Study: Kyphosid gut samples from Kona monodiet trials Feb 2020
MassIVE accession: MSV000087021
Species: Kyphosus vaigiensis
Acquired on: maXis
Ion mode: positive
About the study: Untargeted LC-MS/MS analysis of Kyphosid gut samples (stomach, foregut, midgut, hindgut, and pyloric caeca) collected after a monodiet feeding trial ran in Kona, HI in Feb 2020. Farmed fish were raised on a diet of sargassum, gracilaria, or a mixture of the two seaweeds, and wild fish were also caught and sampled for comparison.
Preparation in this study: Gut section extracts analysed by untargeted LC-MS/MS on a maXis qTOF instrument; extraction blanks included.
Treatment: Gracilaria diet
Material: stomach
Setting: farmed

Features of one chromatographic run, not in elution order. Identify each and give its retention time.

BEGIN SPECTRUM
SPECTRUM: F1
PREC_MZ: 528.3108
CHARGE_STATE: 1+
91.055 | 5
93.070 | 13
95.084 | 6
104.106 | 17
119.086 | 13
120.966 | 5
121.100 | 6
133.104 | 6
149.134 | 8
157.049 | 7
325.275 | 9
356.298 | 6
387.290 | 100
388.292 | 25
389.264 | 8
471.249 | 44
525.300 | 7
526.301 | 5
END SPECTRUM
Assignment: lysophosphatidylethanolamine; LPE 22:5; C27H46NO7P; [M+H]+. Eluted at 6.6 min.

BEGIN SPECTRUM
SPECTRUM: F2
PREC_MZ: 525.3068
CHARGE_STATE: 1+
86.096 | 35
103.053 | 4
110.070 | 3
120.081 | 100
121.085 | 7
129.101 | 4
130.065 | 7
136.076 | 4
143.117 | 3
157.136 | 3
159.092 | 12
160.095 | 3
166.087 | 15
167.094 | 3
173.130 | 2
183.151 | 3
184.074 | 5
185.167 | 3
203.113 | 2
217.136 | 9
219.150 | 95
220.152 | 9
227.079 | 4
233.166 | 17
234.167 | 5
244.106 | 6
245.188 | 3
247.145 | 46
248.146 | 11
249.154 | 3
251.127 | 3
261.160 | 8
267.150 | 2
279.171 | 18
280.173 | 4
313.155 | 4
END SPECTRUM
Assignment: Main product ions: 279.171 C15H23N2O3+, 247.145 C14H19N2O2+, 219.150 C13H19N2O+, 166.087 C9H12NO2+, 159.092 C10H11N2+, 86.096 C5H12N+. C29H41N4O5+; most likely C29H40N4O5 as [M+H]+. No structure assigned. Eluted at 4.7 min.
Possible structures for C29H40N4O5 [M+H]+ (probability): CC(C)CC(NC(=O)C(NC(=O)C(N)Cc1ccccc1)C(C)C)C(=O)NC(Cc1ccccc1)C(=O)O (in silico) (0.18); CCC(C)C(NC(=O)C(NC(=O)C(N)Cc1ccccc1)C(C)C)C(=O)NC(Cc1ccccc1)C(=O)O (in silico) (0.05); other (0.77)

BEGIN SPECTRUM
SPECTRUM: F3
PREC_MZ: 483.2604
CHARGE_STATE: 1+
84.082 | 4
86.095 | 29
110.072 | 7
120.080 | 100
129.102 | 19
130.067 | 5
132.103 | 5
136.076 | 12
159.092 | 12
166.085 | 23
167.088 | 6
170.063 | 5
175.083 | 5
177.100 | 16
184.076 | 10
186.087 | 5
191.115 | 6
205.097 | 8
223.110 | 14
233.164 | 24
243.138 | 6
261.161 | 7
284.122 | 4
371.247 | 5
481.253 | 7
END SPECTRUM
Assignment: Peaks explained: 233.164 C14H21N2O+, 184.076 C12H10NO+, 159.092 C10H11N2+, 136.076 C8H10NO+. C26H35N4O5+; most likely C26H34N4O5 as [M+H]+. No structure assigned. Likely class: Polypeptides. Eluted at 4.6 min.
Possible structures for C26H34N4O5 [M+H]+ (probability): CC(C)CC(N)C(=O)NC(Cc1ccccc1)C(=O)NCC(=O)NC(Cc1ccccc1)C(=O)O (in silico) (0.12); CC(C)CC(NC(=O)C(N)Cc1ccccc1)C(=O)NCC(=O)NC(Cc1ccccc1)C(=O)O (in silico) (0.03); other (0.85)

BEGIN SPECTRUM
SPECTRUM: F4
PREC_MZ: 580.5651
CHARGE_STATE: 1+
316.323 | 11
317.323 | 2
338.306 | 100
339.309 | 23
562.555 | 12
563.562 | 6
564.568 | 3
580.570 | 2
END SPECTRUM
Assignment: C37H74NO3+; most likely C37H73NO3 as [M+H]+. No structure assigned. Eluted at 10.1 min.

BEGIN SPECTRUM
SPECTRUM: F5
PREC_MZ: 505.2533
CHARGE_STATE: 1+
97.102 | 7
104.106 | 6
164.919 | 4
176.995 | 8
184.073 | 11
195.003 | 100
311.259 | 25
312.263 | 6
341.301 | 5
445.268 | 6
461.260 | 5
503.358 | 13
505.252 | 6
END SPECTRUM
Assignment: C22H43NaO9P+; most likely C22H43O9P as [M+Na]+. No structure assigned. Likely class: Glycerophospholipids. Eluted at 7.1 min.

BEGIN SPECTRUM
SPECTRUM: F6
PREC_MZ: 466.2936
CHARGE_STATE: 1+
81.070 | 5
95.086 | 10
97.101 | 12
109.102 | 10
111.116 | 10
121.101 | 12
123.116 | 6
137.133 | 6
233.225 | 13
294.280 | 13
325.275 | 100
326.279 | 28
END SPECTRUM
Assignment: Fragments are those of a lysophosphatidylethanolamine. Mass fits LPE 17:1, C22H44NO7P, as [M+H]+. Eluted at 6.4 min.

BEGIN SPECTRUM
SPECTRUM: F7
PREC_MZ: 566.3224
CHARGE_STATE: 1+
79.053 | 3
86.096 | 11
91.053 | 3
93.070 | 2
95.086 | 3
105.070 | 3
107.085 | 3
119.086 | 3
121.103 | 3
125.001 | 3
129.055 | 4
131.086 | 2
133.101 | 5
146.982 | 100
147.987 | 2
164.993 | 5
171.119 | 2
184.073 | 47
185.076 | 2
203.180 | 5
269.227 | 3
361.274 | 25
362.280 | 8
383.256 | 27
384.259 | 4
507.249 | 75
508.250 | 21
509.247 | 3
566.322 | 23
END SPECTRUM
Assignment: Main product ions: 507.249 C25H41NaO7P+, 361.274 C23H37O3+, 203.180 C15H23+, 164.993 C2H7NaO5P+, 146.982 C2H5NaO4P+, 86.096 C5H12N+. C28H50NNaO7P+; most likely C28H50NO7P as [M+Na]+. No structure assigned. Likely class: Glycerophospholipids. Eluted at 6.4 min.

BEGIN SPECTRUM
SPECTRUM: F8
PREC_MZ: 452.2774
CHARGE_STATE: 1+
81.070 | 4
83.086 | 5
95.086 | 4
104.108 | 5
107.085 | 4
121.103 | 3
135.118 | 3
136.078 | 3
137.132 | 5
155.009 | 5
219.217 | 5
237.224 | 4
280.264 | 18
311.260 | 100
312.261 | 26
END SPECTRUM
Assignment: Main product ions: 311.260 C19H35O3+, 280.264 C18H34NO+. lysophosphatidylethanolamine; LPE 16:1; C21H42NO7P; [M+H]+. The chain is known only by its carbons and double bonds. Eluted at 6.2 min.
